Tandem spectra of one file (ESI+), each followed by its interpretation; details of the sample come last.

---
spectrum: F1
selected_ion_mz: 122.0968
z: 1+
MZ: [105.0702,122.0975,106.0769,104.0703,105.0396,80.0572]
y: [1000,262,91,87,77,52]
ann: ["C8H9+ (loss of NH3)","C8H12N+ (precursor)",null,null,null,null]
Result: Ion formula C8H12N+; adduct and structure open. Likely class: Benzene and substituted derivatives. Confidence 0.99. Observed at 0.9 min.

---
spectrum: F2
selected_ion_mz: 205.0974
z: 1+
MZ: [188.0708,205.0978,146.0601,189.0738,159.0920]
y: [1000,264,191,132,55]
ann: ["C11H10NO2+ (loss of NH3)","C11H13N2O2+ (precursor)","C9H8NO+ (loss of C2H5NO)",null,"C10H11N2+ (loss of CH2O2)"]
Result: Putatively Tryptophan (C11H12N2O2, [M+H]+): NC(Cc1c[nH]c2ccccc12)C(=O)O Alternative with the same formula: O=C(O)CNCc1c[nH]c2ccccc12. Observed at 1.1 min.

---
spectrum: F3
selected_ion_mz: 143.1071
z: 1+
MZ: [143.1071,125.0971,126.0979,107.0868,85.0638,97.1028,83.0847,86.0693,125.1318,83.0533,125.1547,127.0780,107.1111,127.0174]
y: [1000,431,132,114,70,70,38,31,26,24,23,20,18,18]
ann: ["C8H15O2+ (precursor)","C8H13O+ (loss of H2O)",null,"C8H11+ (loss of 2 H2O)","C5H9O+ (loss of C3H6O)","C7H13+ (loss of CH2O2)","C6H11+ (loss of C2H4O2)",null,null,null,null,null,null,null]
Result: Ion C8H15O2+, likely [M+H]+ of C8H14O2; structure open. Likely class: Lactones. Confidence 0.95. Observed at 1.4 min.
Ranked candidates for C8H14O2 [M+H]+: CCCC1CCCC(=O)O1: 24% | gamma-Octanolactone, CCCCC1CCC(=O)O1: 12% | none of these: 64%

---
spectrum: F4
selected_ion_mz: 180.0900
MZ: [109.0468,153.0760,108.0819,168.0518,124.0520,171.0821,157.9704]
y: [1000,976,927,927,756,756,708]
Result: Not annotated. Observed at 1.5 min.

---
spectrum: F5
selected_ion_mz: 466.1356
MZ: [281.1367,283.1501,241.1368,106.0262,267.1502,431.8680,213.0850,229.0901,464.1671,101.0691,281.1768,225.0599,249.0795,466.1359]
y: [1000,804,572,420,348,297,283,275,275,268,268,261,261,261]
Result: No annotation. Observed at 2.4 min.

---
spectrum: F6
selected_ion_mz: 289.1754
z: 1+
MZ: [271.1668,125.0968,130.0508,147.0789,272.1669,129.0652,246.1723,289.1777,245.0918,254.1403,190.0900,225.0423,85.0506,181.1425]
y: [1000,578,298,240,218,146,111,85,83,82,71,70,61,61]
ann: ["C13H23N2O4+ (loss of H2O)","C8H13O+ (loss of C5H12N2O4)","C5H8NO3+ (loss of C8H17NO2)","C10H11O+ (loss of C3H14N2O4)",null,"C5H9N2O2+ (loss of C8H16O3)","C12H24NO4+ (loss of HNCO)","C13H25N2O5+ (precursor)",null,"C13H20NO4+ (loss of H2O + NH3)",null,null,null,null]
Result: Ion C13H25N2O5+, likely [M+H]+ of C13H24N2O5; structure open. Confidence 0.94. Observed at 2.6 min.
Ranked candidates for C13H24N2O5 [M+H]+: 5-amino-2-(3-hydroxyoctanoylamino)-5-oxopentanoic acid, CCCCCC(O)CC(=O)NC(CCC(N)=O)C(=O)O (in silico): 17% | CCCCC(C)(O)CC(=O)NC(CCC(N)=O)C(=O)O: 6% | none of these: 77%

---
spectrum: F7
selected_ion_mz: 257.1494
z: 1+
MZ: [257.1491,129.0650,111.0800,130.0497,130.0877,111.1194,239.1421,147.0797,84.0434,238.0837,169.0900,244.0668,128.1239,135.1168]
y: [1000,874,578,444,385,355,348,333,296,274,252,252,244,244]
ann: ["C12H21N2O4+ (precursor)","C5H9N2O2+ (loss of C7H12O2)","C7H11O+ (loss of C5H10N2O3)","C5H8NO3+ (loss of C7H13NO)","C6H12NO2+ (loss of C6H9NO2)",null,null,"C10H11O+ (loss of C2H10N2O3)","C4H6NO+ (loss of C8H15NO3)",null,null,null,null,"C10H15+ (loss of C2H6N2O4)"]
Result: Ion formula C12H21N2O4+; adduct and structure open. Confidence 0.91. Observed at 2.6 min.

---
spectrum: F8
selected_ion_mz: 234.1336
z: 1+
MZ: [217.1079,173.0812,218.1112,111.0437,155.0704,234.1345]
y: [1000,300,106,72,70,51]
ann: ["C10H17O5+ (loss of NH3)","C8H13O4+ (loss of C2H7NO)",null,"C6H7O2+ (loss of C4H13NO3)","C8H11O3+ (loss of C2H9NO2)","C10H20NO5+ (precursor)"]
Result: Ion formula C10H20NO5+; adduct and structure open. Confidence 1.00. Observed at 2.7 min.

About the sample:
Organism: Homo sapiens
MS platform: maXis
Study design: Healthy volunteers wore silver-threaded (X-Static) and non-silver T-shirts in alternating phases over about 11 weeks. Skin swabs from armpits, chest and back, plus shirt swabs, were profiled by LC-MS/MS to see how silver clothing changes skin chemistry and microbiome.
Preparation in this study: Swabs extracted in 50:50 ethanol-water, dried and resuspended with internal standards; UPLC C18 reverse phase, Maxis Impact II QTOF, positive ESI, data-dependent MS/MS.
Clinical group: healthy
Time: Week 8
Material: skin swab, armpit
Method: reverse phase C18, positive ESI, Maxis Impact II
Title: Lululemon clothes study
Keywords: clothes, beauty
